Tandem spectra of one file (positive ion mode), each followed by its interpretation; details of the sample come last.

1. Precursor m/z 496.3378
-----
x 60.0810; I 3
x 86.0964; I 10; ion C5H12N+
x 104.1069; I 79; ion C5H14NO+
x 184.0732; I 100; ion C5H15NO4P+
x 313.2734; I 3
x 478.3280; I 4
-----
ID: Fragments are those of a lysophosphatidylcholine. Mass fits LPC 16:0, C24H50NO7P, as [M+H]+. Retention time: 7.0 min.

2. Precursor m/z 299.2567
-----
x 57.0702; I 74; ion C4H9+
x 69.0699; I 67; ion C5H9+
x 71.0856; I 90; ion C5H11+
x 81.0698; I 95; ion C6H9+
x 83.0854; I 70; ion C6H11+
x 95.0854; I 100; ion C7H11+
x 97.1012; I 61; ion C7H13+
x 109.1012; I 53; ion C8H13+
x 141.1273; I 63; ion C9H17O+
x 280.2626; I 54
-----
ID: Ion formula C18H35O3+; adduct and structure open. Likely class: Fatty Acyls. Retention time: 6.7 min.

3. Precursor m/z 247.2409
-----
x 81.0698; I 30; ion C6H9+
x 95.0855; I 39; ion C7H11+
x 107.0854; I 30; ion C8H11+
x 109.1011; I 26; ion C8H13+
x 121.1011; I 58; ion C9H13+
x 135.1167; I 58; ion C10H15+
x 149.1324; I 47; ion C11H17+ loss of C7H14
x 163.1480; I 30; ion C12H19+ loss of C6H12
x 177.1637; I 25; ion C13H21+ loss of C5H10
x 247.2418; I 100; ion precursor
-----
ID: Ion formula C18H31+; adduct and structure open. Retention time: 7.7 min.

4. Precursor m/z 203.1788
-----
x 95.0855; I 29; ion C7H11+
x 105.0697; I 15; ion C8H9+ loss of C7H14
x 107.0854; I 16; ion C8H11+ loss of C7H12
x 109.1011; I 21; ion C8H13+ loss of C7H10
x 119.0855; I 19; ion C9H11+ loss of C6H12
x 133.1011; I 25; ion C10H13+ loss of C5H10
x 147.1167; I 43; ion C11H15+ loss of C4H8
x 161.1325; I 16; ion C12H17+ loss of C3H6
x 192.1161; I 16
x 203.1793; I 100; ion precursor
-----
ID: Ion formula C15H23+; adduct and structure open. Retention time: 7.3 min.

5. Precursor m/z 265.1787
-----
x 57.0702; I 19; ion C4H9+
x 179.0153; I 10
x 181.0124; I 19
x 191.1061; I 18; ion C12H15O2+ loss of C4H10O
x 193.1222; I 49; ion C12H17O2+ loss of C4H8O
x 201.0717; I 58
x 205.1222; I 100; ion C13H17O2+ loss of C3H8O
x 219.1377; I 7; ion C14H19O2+ loss of C2H6O
x 247.1691; I 38; ion C16H23O2+ loss of H2O
x 265.1794; I 43; ion precursor
-----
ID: Ion formula C16H25O3+; adduct and structure open. Retention time: 6.5 min.

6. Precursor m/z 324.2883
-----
x 57.0701; I 100; ion C4H9+
x 71.0855; I 92; ion C5H11+
x 81.0698; I 54; ion C6H9+
x 83.0854; I 67; ion C6H11+
x 85.1011; I 61; ion C6H13+
x 95.0854; I 58; ion C7H11+
x 97.1010; I 66; ion C7H13+
x 135.1166; I 70; ion C10H15+
x 149.1323; I 67; ion C11H17+
x 247.2416; I 85; ion C18H31+ loss of C2H7NO2
-----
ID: Level 3: related to FA 18:1 amide, with +C2H2O (+42.0106 Da). That gives C20H37NO2 ([M+H]+). Suggests an acetyl group added. The link is tentative. Retention time: 7.7 min.

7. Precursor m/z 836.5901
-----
x 71.0856; I 17; ion C5H11+
x 73.0647; I 5; ion C4H9O+
x 85.1011; I 16; ion C6H13+
x 87.0441; I 16; ion C4H7O2+
x 89.0596; I 100; ion C4H9O2+
x 117.0911; I 6; ion C6H13O2+
x 133.0858; I 42; ion C6H13O3+
x 177.1120; I 7; ion C8H17O4+
-----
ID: C40H86NO16+; most likely C40H82O16 as [M+NH4]+. No structure assigned. Likely class: Organooxygen compounds. Retention time: 7.1 min.
Possible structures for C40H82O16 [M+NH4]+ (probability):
  0.48 CCCCCCCCCCOCCOCCOCCOCCOCCOCCOCCOCCOCCOCCOCCOCCOCCOCCOCCO
  0.52 other

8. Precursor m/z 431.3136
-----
x 81.0698; I 20; ion C6H9+
x 95.0855; I 15; ion C7H11+
x 107.0855; I 8; ion C8H11+
x 109.1012; I 14; ion C8H13+
x 121.1009; I 10; ion C9H13+
x 157.1011; I 10; ion C12H13+
x 175.1116; I 10; ion C12H15O+
x 395.2942; I 27; ion C27H39O2+ loss of 2 H2O
x 413.3046; I 22; ion C27H41O3+ loss of H2O
x 431.3154; I 100; ion precursor
-----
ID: Ion formula C27H43O4+; adduct and structure open. Retention time: 6.9 min.

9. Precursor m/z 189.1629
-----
x 81.0699; I 12; ion C6H9+
x 93.0698; I 10; ion C7H9+ loss of C7H12
x 95.0855; I 19; ion C7H11+ loss of C7H10
x 105.0699; I 5; ion C8H9+ loss of C6H12
x 107.0854; I 16; ion C8H11+ loss of C6H10
x 119.0854; I 10; ion C9H11+ loss of C5H10
x 133.1011; I 21; ion C10H13+ loss of C4H8
x 147.1169; I 13; ion C11H15+ loss of C3H6
x 161.1326; I 8; ion C12H17+ loss of C2H4
x 189.1637; I 100; ion precursor
-----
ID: Ion formula C14H21+; adduct and structure open. Retention time: 6.5 min.

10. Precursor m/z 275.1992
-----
x 95.0854; I 27; ion C7H11+
x 133.1010; I 29; ion C10H13+
x 135.1167; I 33; ion C10H15+
x 147.1167; I 26; ion C11H15+
x 161.1324; I 31; ion C12H17+
x 175.1480; I 21; ion C13H19+
x 179.1065; I 19; ion C11H15O2+ loss of C7H12
x 239.1791; I 20; ion C18H23+ loss of 2 H2O
x 257.1895; I 21; ion C18H25O+ loss of H2O
x 275.2002; I 100; ion precursor
-----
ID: Ion formula C18H27O2+; adduct and structure open. Retention time: 6.5 min.

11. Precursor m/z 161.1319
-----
x 69.0700; I 3; ion C5H9+ loss of C7H8
x 81.0698; I 9; ion C6H9+ loss of C6H8
x 91.0542; I 3; ion C7H7+ loss of C5H10
x 93.0699; I 4; ion C7H9+ loss of C5H8
x 105.0698; I 33; ion C8H9+ loss of C4H8
x 119.0855; I 62; ion C9H11+ loss of C3H6
x 119.9572; I 7
x 121.0945; I 3
x 133.1010; I 19; ion C10H13+ loss of C2H4
x 161.1325; I 100; ion precursor
-----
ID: Ion formula C12H17+; adduct and structure open. Retention time: 7.3 min.

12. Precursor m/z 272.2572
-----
x 57.0702; I 37; ion C4H9+
x 62.0603; I 43; ion C2H8NO+
x 71.0857; I 32; ion C5H11+
x 72.0445; I 35; ion C3H6NO+
x 90.0549; I 38; ion C3H8NO2+
x 113.0709; I 57
x 230.2480; I 20; ion C14H32NO+ loss of C2H2O
x 244.2639; I 78; ion C15H34NO+ loss of CO
x 254.2473; I 52; ion C16H32NO+ loss of H2O
x 272.2601; I 100; ion precursor
-----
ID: N-acylethanolamine; NAE 14:0; C16H33NO2; [M+H]+. The spectrum gives chain length, not branching or attachment site. Retention time: 7.4 min.

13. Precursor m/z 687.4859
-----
x 57.0702; I 13; ion C4H9+
x 71.0856; I 16; ion C5H11+
x 73.0648; I 6; ion C4H9O+
x 85.1011; I 19; ion C6H13+
x 87.0440; I 12; ion C4H7O2+
x 89.0596; I 100; ion C4H9O2+
x 117.0910; I 4; ion C6H13O2+
x 133.0858; I 36; ion C6H13O3+
x 177.1117; I 4
-----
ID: Ion formula C34H71O13+; adduct and structure open. Likely class: Organooxygen compounds. Retention time: 7.2 min.

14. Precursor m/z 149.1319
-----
x 55.0546; I 2; ion C4H7+ loss of C7H10
x 69.0700; I 6; ion C5H9+ loss of C6H8
x 79.0542; I 5; ion C6H7+ loss of C5H10
x 81.0699; I 17; ion C6H9+ loss of C5H8
x 91.0543; I 2; ion C7H7+ loss of C4H10
x 93.0699; I 46; ion C7H9+ loss of C4H8
x 105.0698; I 2; ion C8H9+ loss of C3H8
x 107.0855; I 35; ion C8H11+ loss of C3H6
x 121.1011; I 22; ion C9H13+ loss of C2H4
x 149.1325; I 100; ion precursor
-----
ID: Ion formula C11H17+; adduct and structure open. Retention time: 7.3 min.

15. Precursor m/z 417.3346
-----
x 81.0697; I 19; ion C6H9+
x 95.0853; I 23; ion C7H11+
x 109.1011; I 12; ion C8H13+
x 123.1169; I 6; ion C9H15+
x 149.1325; I 6; ion C11H17+
x 159.1166; I 12; ion C12H15+
x 175.1117; I 12; ion C12H15O+
x 381.3140; I 20; ion C27H41O+ loss of 2 H2O
x 399.3266; I 27; ion C27H43O2+ loss of H2O
x 417.3356; I 100; ion precursor
-----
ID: C27H45O3+; most likely C27H44O3 as [M+H]+. No structure assigned. Likely class: Steroids and steroid derivatives. Retention time: 7.4 min.
Possible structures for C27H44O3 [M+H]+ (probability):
  0.14 3beta,26-dihydroxycholest-5-en-7-one, CC(CO)CCCC(C)C1CCC2C3C(=O)C=C4CC(O)CCC4(C)C3CCC12C
  0.04 7-keto-25-hydroxycholesterol, CC(CCCC(C)(C)O)C1CCC2C3C(=O)C=C4CC(O)CCC4(C)C3CCC12C
  0.03 CC(CCC(C)(C)O)C1CCC2C3C(=O)C=C4CC(C)(O)CCC4(C)C3CCC12C
  0.79 other

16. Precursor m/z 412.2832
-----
x 219.1744; I 10; ion C15H23O+
x 268.1699; I 7; ion C18H22NO+
x 310.2162; I 47; ion C21H28NO+
x 366.2787; I 100; ion C25H36NO+ loss of CH2O2
x 394.2739; I 7; ion C26H36NO2+ loss of H2O
x 412.2840; I 47; ion precursor
-----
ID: C26H38NO3+; most likely C26H37NO3 as [M+H]+. No structure assigned. Retention time: 6.5 min.

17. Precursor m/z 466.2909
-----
x 62.0603; I 17; ion C2H8NO+
x 95.0855; I 4
x 155.0100; I 4
x 294.2792; I 13; ion C19H36NO+
x 325.2732; I 100; ion C20H37O3+
-----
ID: LPE 17:1, C22H44NO7P, [M+H]+; lysophosphatidylethanolamine by its class-specific fragments. Retention time: 6.8 min.

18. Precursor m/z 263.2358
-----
x 67.0543; I 33; ion C5H7+
x 81.0698; I 75; ion C6H9+
x 95.0854; I 83; ion C7H11+
x 109.1011; I 54; ion C8H13+
x 121.1011; I 35; ion C9H13+
x 123.1167; I 26; ion C9H15+
x 135.1167; I 30; ion C10H15+
x 149.1323; I 31; ion C11H17+
x 245.2261; I 56; ion C18H29+ loss of H2O
x 263.2366; I 100; ion precursor
-----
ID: Ion formula C18H31O+; adduct and structure open. Likely class: Fatty Acyls. Retention time: 7.2 min.

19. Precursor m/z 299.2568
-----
x 69.0700; I 74; ion C5H9+
x 81.0698; I 51; ion C6H9+
x 83.0855; I 82; ion C6H11+
x 95.0855; I 59; ion C7H11+
x 97.1011; I 100; ion C7H13+
x 109.1011; I 38; ion C8H13+
x 111.1168; I 45; ion C8H15+
x 121.1011; I 34; ion C9H13+
x 135.1169; I 33; ion C10H15+
x 258.2426; I 60
-----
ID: Ion formula C18H35O3+; adduct and structure open. Retention time: 7.2 min.

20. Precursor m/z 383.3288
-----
x 81.0699; I 51; ion C6H9+
x 95.0854; I 43; ion C7H11+
x 109.1012; I 61; ion C8H13+
x 121.1012; I 36; ion C9H13+
x 135.1172; I 40; ion C10H15+
x 147.1168; I 39; ion C11H15+
x 161.1328; I 41; ion C12H17+
x 215.1795; I 55; ion C16H23+
x 255.2104; I 40; ion C19H27+
x 383.3314; I 100; ion precursor
-----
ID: Ion formula C27H43O+; adduct and structure open. Likely class: Steroids and steroid derivatives. Retention time: 6.7 min.

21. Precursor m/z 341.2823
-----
x 85.0648; I 11; ion C5H9O+
x 95.0854; I 11; ion C7H11+
x 135.1167; I 15; ion C10H15+
x 149.1320; I 10; ion C11H17+
x 159.1168; I 12; ion C12H15+
x 187.1481; I 11; ion C14H19+
x 213.1637; I 21; ion C16H21+
x 227.1796; I 18; ion C17H23+
x 323.2728; I 100; ion C24H35+ loss of H2O
x 341.2843; I 67; ion precursor
-----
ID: Ion formula C24H37O+; adduct and structure open. Likely class: Steroids and steroid derivatives. Retention time: 7.7 min.
Possible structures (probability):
  0.04 CC(CCC=O)C1CCC2C3CCC4CC(O)CCC4(C)C3=CCC12C as [M+H-H2O]+
  0.03 CC(=O)CCCC1CCC2C3CC=C4CC(O)CCC4(C)C3CCC12C as [M+H-H2O]+
  0.03 Lithocholic acid, CC(CCC(=O)O)C1CCC2C3CCC4CC(O)CCC4(C)C3CCC12C as [M+H-2H2O]+
  0.90 other

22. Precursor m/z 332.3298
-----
x 58.0654; I 9; ion C3H8N+
x 91.0542; I 32; ion C7H7+
x 240.2683; I 27; ion C16H34N+ loss of C7H8
x 332.3307; I 100; ion precursor
-----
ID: Ion formula C23H42N+; adduct and structure open. Likely class: Benzene and substituted derivatives. Retention time: 6.8 min.

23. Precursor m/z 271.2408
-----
x 95.0855; I 16; ion C7H11+
x 109.1012; I 17; ion C8H13+
x 121.1012; I 13; ion C9H13+
x 147.1168; I 14; ion C11H15+
x 149.1327; I 16; ion C11H17+
x 161.1325; I 20; ion C12H17+
x 163.1480; I 14; ion C12H19+
x 175.1480; I 14; ion C13H19+ loss of C7H12
x 215.1794; I 20; ion C16H23+ loss of C4H8
x 271.2416; I 100; ion precursor
-----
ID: Ion formula C20H31+; adduct and structure open. Retention time: 7.4 min.

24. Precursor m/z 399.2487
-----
x 55.0546; I 19; ion C4H7+
x 57.0702; I 42; ion C4H9+ (*CCCC)
x 83.0855; I 20; ion C6H11+
x 98.9841; I 3; ion H4O4P+
x 101.0961; I 33; ion C6H13O+ (*CCOCCCC)
x 143.0104; I 10; ion C2H8O5P+
x 199.0729; I 33; ion C6H16O5P+
x 235.1688; I 6
x 357.1464; I 3
x 399.2503; I 100; ion precursor
-----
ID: Neutral formula C18H39O7P ([M+H]+); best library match Tri(butoxyethyl)phosphate, SMILES C(COCCCC)OP(=O)(OCCOCCCC)OCCOCCCC. (Organic phosphoric acids and derivatives). Retention time: 7.4 min.

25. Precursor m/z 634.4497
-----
x 57.0702; I 14; ion C4H9+ (*CCCC)
x 71.0856; I 34; ion C5H11+ (*CCCCC)
x 85.1011; I 20; ion C6H13+ (*CCCCCC)
x 87.0440; I 16; ion C4H7O2+
x 89.0596; I 100; ion C4H9O2+ (*CCOCCO)
x 121.0647; I 14; ion C8H9O+
x 133.0858; I 54; ion C6H13O3+ (*CCOCCOCCO)
x 165.0909; I 13; ion C10H13O2+
x 247.2054; I 29; ion C17H27O+ (*CCOc1ccc(CCCCCCCCC)cc1)
x 291.2312; I 30; ion C19H31O2+ (*CCOCCOc1ccc(CCCCCCCCC)cc1)
-----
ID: [M+NH4]+ of Nonoxynol-9 (C33H60O10); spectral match. CCCCCCCCCc1ccc(OCCOCCOCCOCCOCCOCCOCCOCCOCCO)cc1 Isomers are not excluded. (Phenol ethers). Retention time: 7.8 min.

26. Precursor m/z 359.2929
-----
x 81.0698; I 58; ion C6H9+
x 95.0854; I 72; ion C7H11+
x 107.0854; I 30; ion C8H11+
x 109.1011; I 51; ion C8H13+
x 121.1011; I 58; ion C9H13+
x 135.1167; I 100; ion C10H15+
x 149.1325; I 85; ion C11H17+
x 163.1480; I 42; ion C12H19+
x 195.1378; I 37; ion C12H19O2+
x 359.2937; I 56; ion precursor
-----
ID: Lithocholic acid, C24H40O3, [M+H-H2O]+, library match (level 2). SMILES CC(CCC(=O)O)C1CCC2C3CCC4CC(O)CCC4(C)C3CCC12C A positional isomer or stereoisomer could give the same spectrum. Belongs to Lipids and lipid-like molecules / Steroids and steroid derivatives. Retention time: 7.6 min.

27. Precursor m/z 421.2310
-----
x 105.0701; I 12; ion C8H9+
x 121.0647; I 16; ion C8H9O+
x 122.0964; I 20
x 146.9817; I 100; ion C2H5NaO4P+
x 171.1382; I 4; ion C10H19O2+
x 203.0443; I 19; ion C6H13NaO4P+
x 221.0547; I 28; ion C6H15NaO5P+
x 321.1433; I 82; ion C12H27NaO6P+
x 421.2321; I 92; ion precursor
-----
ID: C18H39NaO7P+; most likely C18H39O7P as [M+Na]+. No structure assigned. Likely class: Organic phosphoric acids and derivatives. Retention time: 7.4 min.
Possible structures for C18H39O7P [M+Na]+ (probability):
  0.17 Tri(butoxyethyl)phosphate, CCCCOCCOP(=O)(OCCOCCCC)OCCOCCCC
  0.83 other

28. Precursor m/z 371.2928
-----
x 81.0699; I 43; ion C6H9+
x 95.0855; I 45; ion C7H11+
x 115.0753; I 67; ion C6H11O2+
x 135.1167; I 59; ion C10H15+
x 149.1325; I 42; ion C11H17+
x 161.1323; I 65; ion C12H17+
x 175.1482; I 45; ion C13H19+
x 189.1638; I 46; ion C14H21+
x 215.1793; I 62; ion C16H23+
x 371.2946; I 100; ion precursor
-----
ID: Ion formula C25H39O2+; adduct and structure open. Likely class: Steroids and steroid derivatives. Retention time: 6.9 min.

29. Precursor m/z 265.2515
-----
x 69.0699; I 77; ion C5H9+
x 81.0698; I 71; ion C6H9+
x 83.0854; I 84; ion C6H11+
x 95.0854; I 91; ion C7H11+
x 97.1011; I 79; ion C7H13+
x 109.1011; I 59; ion C8H13+
x 121.1011; I 63; ion C9H13+
x 135.1166; I 70; ion C10H15+
x 247.2416; I 71; ion C18H31+ loss of H2O
x 265.2521; I 100; ion precursor
-----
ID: Ion formula C18H33O+; adduct and structure open. Likely class: Fatty Acyls. Retention time: 7.7 min.

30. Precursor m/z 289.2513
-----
x 81.0698; I 54; ion C6H9+
x 95.0854; I 66; ion C7H11+
x 107.0854; I 36; ion C8H11+
x 109.1011; I 61; ion C8H13+
x 121.1010; I 44; ion C9H13+
x 123.1166; I 36; ion C9H15+
x 135.1167; I 39; ion C10H15+
x 149.1324; I 66; ion C11H17+
x 271.2414; I 51; ion C20H31+ loss of H2O
x 289.2519; I 100; ion precursor
-----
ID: Ion formula C20H33O+; adduct and structure open. Retention time: 7.3 min.

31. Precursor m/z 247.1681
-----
x 81.0698; I 16; ion C6H9+
x 101.0597; I 16; ion C5H9O2+
x 105.0698; I 33; ion C8H9+
x 119.0855; I 31; ion C9H11+
x 133.1011; I 25; ion C10H13+
x 147.1167; I 41; ion C11H15+
x 187.1479; I 53; ion C14H19+ loss of C2H4O2
x 211.1480; I 32; ion C16H19+ loss of 2 H2O
x 229.1589; I 23; ion C16H21O+ loss of H2O
x 247.1690; I 100; ion precursor
-----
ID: Ion formula C16H23O2+; adduct and structure open. Retention time: 6.5 min.

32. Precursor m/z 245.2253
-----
x 95.0853; I 20; ion C7H11+
x 121.1011; I 21; ion C9H13+
x 133.1009; I 34; ion C10H13+
x 135.1167; I 19; ion C10H15+
x 147.1167; I 28; ion C11H15+ loss of C7H14
x 149.1323; I 19; ion C11H17+ loss of C7H12
x 161.1325; I 26; ion C12H17+ loss of C6H12
x 163.1478; I 17; ion C12H19+ loss of C6H10
x 175.1479; I 20; ion C13H19+ loss of C5H10
x 245.2261; I 100; ion precursor
-----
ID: Ion formula C18H29+; adduct and structure open. Retention time: 7.2 min.

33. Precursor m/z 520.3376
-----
x 60.0810; I 3
x 86.0963; I 11; ion C5H12N+
x 104.1068; I 80; ion C5H14NO+
x 184.0731; I 100; ion C5H15NO4P+
x 502.3286; I 3
-----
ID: Fragments are those of a lysophosphatidylcholine. Mass fits LPC 18:2, C26H50NO7P, as [M+H]+. Double-bond position and branching are not determined. Retention time: 6.7 min.

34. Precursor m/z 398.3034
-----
x 175.1481; I 16; ion C13H19+
x 181.1222; I 11; ion C11H17O2+
x 189.1637; I 18; ion C14H21+
x 195.1379; I 19; ion C12H19O2+
x 215.1791; I 17; ion C16H23+
x 229.1948; I 19; ion C17H25+
x 243.2104; I 17; ion C18H27+
x 321.2570; I 28; ion C24H33+ loss of C2H7NO2
x 339.2677; I 58; ion C24H35O+ loss of C2H5NO
x 357.2782; I 100; ion C24H37O2+ loss of C2H3N
-----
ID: Ion formula probably C26H40NO2+. Retention time: 6.5 min.

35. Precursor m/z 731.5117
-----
x 57.0702; I 15; ion C4H9+
x 71.0856; I 18; ion C5H11+
x 73.0649; I 6; ion C4H9O+
x 85.1012; I 16; ion C6H13+
x 87.0441; I 14; ion C4H7O2+
x 89.0596; I 100; ion C4H9O2+
x 117.0912; I 6; ion C6H13O2+
x 133.0859; I 35; ion C6H13O3+
x 177.1119; I 6; ion C8H17O4+
-----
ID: Ion formula C36H75O14+; adduct and structure open. Likely class: Organooxygen compounds. Retention time: 7.2 min.

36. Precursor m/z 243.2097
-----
x 81.0698; I 11; ion C6H9+
x 95.0855; I 12; ion C7H11+
x 109.1011; I 7; ion C8H13+
x 133.1011; I 8; ion C10H13+
x 135.1167; I 13; ion C10H15+
x 147.1168; I 14; ion C11H15+ loss of C7H12
x 149.1324; I 10; ion C11H17+ loss of C7H10
x 161.1323; I 10; ion C12H17+ loss of C6H10
x 187.1480; I 12; ion C14H19+ loss of C4H8
x 243.2105; I 100; ion precursor
-----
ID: Ion formula C18H27+; adduct and structure open. Retention time: 6.5 min.

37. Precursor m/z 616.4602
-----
x 57.0702; I 11; ion C4H9+
x 71.0855; I 15; ion C5H11+
x 73.0648; I 4
x 85.1011; I 17; ion C6H13+
x 87.0440; I 8; ion C4H7O2+
x 89.0596; I 100; ion C4H9O2+
x 117.0909; I 3
x 133.0858; I 51; ion C6H13O3+
x 177.1118; I 9; ion C8H17O4+
-----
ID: C30H66NO11+; most likely C30H62O11 as [M+NH4]+. No structure assigned. Likely class: Organooxygen compounds. Retention time: 7.2 min.
Possible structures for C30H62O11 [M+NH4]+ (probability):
  0.46 CCCCCCCCCCOCCOCCOCCOCCOCCOCCOCCOCCOCCOCCO
  0.54 other

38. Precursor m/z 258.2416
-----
x 57.0701; I 6; ion C4H9+
x 62.0604; I 9; ion C2H8NO+
x 71.0856; I 4
x 72.0444; I 5; ion C3H6NO+
x 189.0172; I 8
x 212.2368; I 7; ion C14H30N+ loss of CH2O2
x 230.2477; I 100; ion C14H32NO+ loss of CO
x 240.2318; I 37; ion C15H30NO+ loss of H2O
x 258.2426; I 44; ion precursor
-----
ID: Ion formula C15H32NO2+; adduct and structure open. Likely class: Carboxylic acids and derivatives. Retention time: 7.2 min.

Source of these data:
Species: Ursus arctos
Acquired on: Q Exactive
Method: LC-MS/MS, Q Exactive, DDA
Material: feces
Extract: 50% methanol
Title: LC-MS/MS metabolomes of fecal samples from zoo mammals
